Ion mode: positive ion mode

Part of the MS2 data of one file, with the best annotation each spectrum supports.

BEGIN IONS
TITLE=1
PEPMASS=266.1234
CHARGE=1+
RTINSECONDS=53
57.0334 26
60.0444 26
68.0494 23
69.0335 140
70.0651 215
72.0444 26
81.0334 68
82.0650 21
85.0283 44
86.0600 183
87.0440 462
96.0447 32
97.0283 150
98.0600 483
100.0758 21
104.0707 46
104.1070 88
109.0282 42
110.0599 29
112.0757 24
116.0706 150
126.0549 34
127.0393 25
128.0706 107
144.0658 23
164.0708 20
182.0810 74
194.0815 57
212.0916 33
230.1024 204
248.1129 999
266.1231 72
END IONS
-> Ion C10H20NO7+, likely [M+H]+ of C10H19NO7; structure open. Estimated probability 0.98.
Structure candidates for C10H19NO7 [M+H]+, most likely first: 1-[(3-carboxypropyl)amino]-1-deoxy-fructofuranose, O=C(O)CCCNCC1(O)OC(CO)C(O)C1O 0.30 | O=C(O)CCCNCC1(O)OCC(O)C(O)C1O 0.09 | O=C(O)CCCNC1C(O)OC(CO)C(O)C1O 0.06 | O=C(O)CCCNCC(=O)C(O)C(O)C(O)CO 0.04 | O=C(O)CCCNCC1OC(O)(CO)C(O)C1O 0.03 | something else 0.48
Peak formulas, by exact mass: 69.0335: C4H5O+ | 70.0651: C4H8N+ | 81.0334: C5H5O+ | 85.0283: C4H5O2+ | 86.0600: C4H8NO+ | 87.0440: C4H7O2+ | 97.0283: C5H5O2+ | 98.0600: C5H8NO+ | 104.0707: C4H10NO2+ | 104.1070: C5H14NO+ | 109.0282: C6H5O2+ | 116.0706: C5H10NO2+ | 128.0706: C6H10NO2+ | 182.0810: C9H12NO3+ | 194.0815: C10H12NO3+ | 230.1024: C10H16NO5+ | 248.1129: C10H18NO6+ | 266.1231: C10H20NO7+ precursor

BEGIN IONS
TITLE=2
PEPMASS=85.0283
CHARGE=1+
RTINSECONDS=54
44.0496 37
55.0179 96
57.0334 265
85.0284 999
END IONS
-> Ion formula C4H5O2+; adduct and structure open. May be an in-source fragment. Estimated probability 0.94.
Peak formulas, by exact mass: 55.0179: C3H3O+ | 57.0334: C3H5O+ | 85.0284: C4H5O2+ precursor

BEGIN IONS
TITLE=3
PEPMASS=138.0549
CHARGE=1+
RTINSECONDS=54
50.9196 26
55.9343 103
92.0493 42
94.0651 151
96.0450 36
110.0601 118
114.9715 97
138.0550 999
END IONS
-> Ion formula C7H8NO2+; adduct and structure open. Estimated probability 0.99.
Peak formulas, by exact mass: 92.0493: C6H6N+ | 94.0651: C6H8N+ | 96.0450: C5H6NO+ | 110.0601: C6H8NO+ | 138.0550: C7H8NO2+ precursor

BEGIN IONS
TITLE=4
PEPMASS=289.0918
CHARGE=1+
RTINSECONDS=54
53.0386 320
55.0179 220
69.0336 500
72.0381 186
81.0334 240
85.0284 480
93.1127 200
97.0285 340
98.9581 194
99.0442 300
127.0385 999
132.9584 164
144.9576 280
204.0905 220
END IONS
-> Ion formula C12H17O8+; adduct and structure open. Estimated probability 0.99.
Peak formulas, by exact mass: 53.0386: C4H5+ | 55.0179: C3H3O+ | 69.0336: C4H5O+ | 81.0334: C5H5O+ | 85.0284: C4H5O2+ | 97.0285: C5H5O2+ | 99.0442: C5H7O2+ | 127.0385: C6H7O3+

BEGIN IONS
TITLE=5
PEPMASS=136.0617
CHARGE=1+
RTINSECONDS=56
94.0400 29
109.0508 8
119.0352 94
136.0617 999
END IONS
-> Ion formula C5H6N5+; adduct and structure open. Estimated probability 1.00.
Peak formulas, by exact mass: 94.0400: C4H4N3+ | 109.0508: C4H5N4+ | 119.0352: C5H3N4+ | 136.0617: C5H6N5+ precursor

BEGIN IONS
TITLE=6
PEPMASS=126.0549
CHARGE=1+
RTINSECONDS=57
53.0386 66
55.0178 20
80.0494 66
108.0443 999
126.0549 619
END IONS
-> Ion formula C6H8NO2+; adduct and structure open. Estimated probability 1.00.
Peak formulas, by exact mass: 53.0386: C4H5+ | 80.0494: C5H6N+ | 108.0443: C6H6NO+ | 126.0549: C6H8NO2+ precursor

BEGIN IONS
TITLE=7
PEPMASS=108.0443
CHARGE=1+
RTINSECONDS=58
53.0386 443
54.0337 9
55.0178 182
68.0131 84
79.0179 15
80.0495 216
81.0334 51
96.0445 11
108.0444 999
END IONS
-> Ion formula C6H6NO+; adduct and structure open. Estimated probability 0.99.
Peak formulas, by exact mass: 53.0386: C4H5+ | 55.0178: C3H3O+ | 68.0131: C3H2NO+ | 80.0495: C5H6N+ | 81.0334: C5H5O+ | 108.0444: C6H6NO+ precursor

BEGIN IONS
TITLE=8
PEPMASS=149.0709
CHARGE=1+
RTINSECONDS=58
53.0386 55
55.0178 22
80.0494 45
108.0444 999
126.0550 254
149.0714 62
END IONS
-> Ion formula C8H9N2O+; adduct and structure open. Estimated probability 1.00.
Peak formulas, by exact mass: 53.0386: C4H5+ | 80.0494: C5H6N+ | 108.0444: C6H6NO+ | 149.0714: C8H9N2O+ precursor

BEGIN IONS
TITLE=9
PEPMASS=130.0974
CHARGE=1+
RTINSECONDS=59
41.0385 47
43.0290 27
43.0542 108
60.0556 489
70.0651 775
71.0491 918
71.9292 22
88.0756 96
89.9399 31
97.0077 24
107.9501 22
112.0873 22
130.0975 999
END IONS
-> Ion formula C5H12N3O+; adduct and structure open. Estimated probability 1.00.
Peak formulas, by exact mass: 41.0385: C3H5+ | 43.0542: C3H7+ | 70.0651: C4H8N+ | 71.0491: C4H7O+ | 88.0756: C4H10NO+ | 130.0975: C5H12N3O+ precursor

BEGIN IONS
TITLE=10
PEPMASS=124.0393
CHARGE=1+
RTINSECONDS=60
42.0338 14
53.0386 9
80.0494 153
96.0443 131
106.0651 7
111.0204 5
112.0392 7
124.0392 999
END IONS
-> Ion formula C6H6NO2+; adduct and structure open. Estimated probability 1.00.
Peak formulas, by exact mass: 42.0338: C2H4N+ | 53.0386: C4H5+ | 80.0494: C5H6N+ | 96.0443: C5H6NO+ | 124.0392: C6H6NO2+ precursor

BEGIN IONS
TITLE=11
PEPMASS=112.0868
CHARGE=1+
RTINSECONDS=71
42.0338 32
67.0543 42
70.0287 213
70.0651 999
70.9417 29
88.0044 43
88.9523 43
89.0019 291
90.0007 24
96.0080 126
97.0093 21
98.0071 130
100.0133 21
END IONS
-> Ion formula C5H10N3+; adduct and structure open. May be an in-source fragment. Estimated probability 0.97.
Peak formulas, by exact mass: 70.0651: C4H8N+

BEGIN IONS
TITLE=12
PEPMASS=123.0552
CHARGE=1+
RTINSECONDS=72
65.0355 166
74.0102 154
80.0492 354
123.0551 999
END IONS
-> Ion C6H7N2O+, likely [M+H]+ of C6H6N2O; structure open. Estimated probability 0.98.
Structure candidates for C6H6N2O [M+H]+, most likely first: Nicotinamide, NC(=O)c1cccnc1 0.41 | 4H-pyrrolo[1,2-e][1,2,5]oxadiazine, C1=NOc2cccn2C1 0.07 | 2-(nitrosomethyl)pyridine, O=NCc1ccccn1 0.05 | something else 0.47
Peak formulas, by exact mass: 80.0492: C5H6N+ | 123.0551: C6H7N2O+ precursor

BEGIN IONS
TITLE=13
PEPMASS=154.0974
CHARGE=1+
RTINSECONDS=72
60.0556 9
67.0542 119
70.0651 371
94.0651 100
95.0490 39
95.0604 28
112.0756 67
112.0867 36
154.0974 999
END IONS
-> Ion formula C7H12N3O+; adduct and structure open. Estimated probability 0.99.
Peak formulas, by exact mass: 67.0542: C5H7+ | 70.0651: C4H8N+ | 94.0651: C6H8N+ | 95.0490: C6H7O+ | 95.0604: C5H7N2+ | 112.0756: C6H10NO+ | 112.0867: C5H10N3+ | 154.0974: C7H12N3O+ precursor

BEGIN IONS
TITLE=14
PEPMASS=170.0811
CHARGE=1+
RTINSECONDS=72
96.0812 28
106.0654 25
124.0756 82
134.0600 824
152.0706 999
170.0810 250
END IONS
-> [M+H]+ of pyridoxine (C8H11NO3); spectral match. Cc1ncc(CO)c(CO)c1O.
Peak formulas, by exact mass: 96.0812: C6H10N+ | 106.0654: C7H8N+ | 124.0756: C7H10NO+ | 134.0600: C8H8NO+ | 152.0706: C8H10NO2+ | 170.0810: C8H12NO3+ precursor

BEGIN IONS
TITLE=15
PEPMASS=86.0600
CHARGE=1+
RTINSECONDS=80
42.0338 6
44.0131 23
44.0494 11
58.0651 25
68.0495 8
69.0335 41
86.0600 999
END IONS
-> Ion formula C4H8NO+; adduct and structure open. Estimated probability 1.00.
Peak formulas, by exact mass: 42.0338: C2H4N+ | 44.0131: CH2NO+ | 44.0494: C2H6N+ | 58.0651: C3H8N+ | 68.0495: C4H6N+ | 69.0335: C4H5O+ | 86.0600: C4H8NO+ precursor

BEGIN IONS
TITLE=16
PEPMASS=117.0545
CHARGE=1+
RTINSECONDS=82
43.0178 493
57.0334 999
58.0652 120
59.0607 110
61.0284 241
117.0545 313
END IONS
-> Ion C5H9O3+, likely [M+H]+ of C5H8O3; structure open. Estimated probability 0.97.
Structure candidates, most likely first: Acetoxyacetone, CC(=O)COC(C)=O as [M+H]+ 0.07 | Methyl acetoacetate, COC(=O)CC(C)=O as [M+H]+ 0.06 | oxetan-2-yl acetate, CC(=O)OC1CCO1 as [M+H]+ 0.05 | Glycerine acetate, CC(=O)OCC(O)CO as [M+H-H2O]+ 0.04 | something else 0.78
Peak formulas, by exact mass: 43.0178: C2H3O+ | 57.0334: C3H5O+ | 61.0284: C2H5O2+ | 117.0545: C5H9O3+ precursor

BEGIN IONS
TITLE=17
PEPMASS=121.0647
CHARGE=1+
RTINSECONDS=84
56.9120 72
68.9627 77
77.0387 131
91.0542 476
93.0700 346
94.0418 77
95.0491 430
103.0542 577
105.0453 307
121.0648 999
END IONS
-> Ion formula C8H9O+; adduct and structure open. Estimated probability 1.00.
Peak formulas, by exact mass: 77.0387: C6H5+ | 91.0542: C7H7+ | 93.0700: C7H9+ | 94.0418: C6H6O+• | 95.0491: C6H7O+ | 103.0542: C8H7+ | 121.0648: C8H9O+ precursor

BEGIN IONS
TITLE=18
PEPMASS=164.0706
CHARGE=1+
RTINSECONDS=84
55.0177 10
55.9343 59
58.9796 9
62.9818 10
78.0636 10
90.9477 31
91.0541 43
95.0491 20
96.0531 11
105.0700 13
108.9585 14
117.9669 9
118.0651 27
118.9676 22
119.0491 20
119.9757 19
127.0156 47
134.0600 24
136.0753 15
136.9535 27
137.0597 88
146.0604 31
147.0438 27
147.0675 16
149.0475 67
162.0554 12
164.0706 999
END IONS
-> Ion formula C9H10NO2+; adduct and structure open. Estimated probability 0.99.
Peak formulas, by exact mass: 55.0177: C3H3O+ | 91.0541: C7H7+ | 95.0491: C6H7O+ | 105.0700: C8H9+ | 118.0651: C8H8N+ | 119.0491: C8H7O+ | 134.0600: C8H8NO+ | 136.0753: C8H10NO+ | 137.0597: C8H9O2+ | 146.0604: C9H8NO+ | 147.0438: C9H7O2+ | 147.0675: C9H9NO+• | 149.0475: C8H7NO2+• | 164.0706: C9H10NO2+ precursor
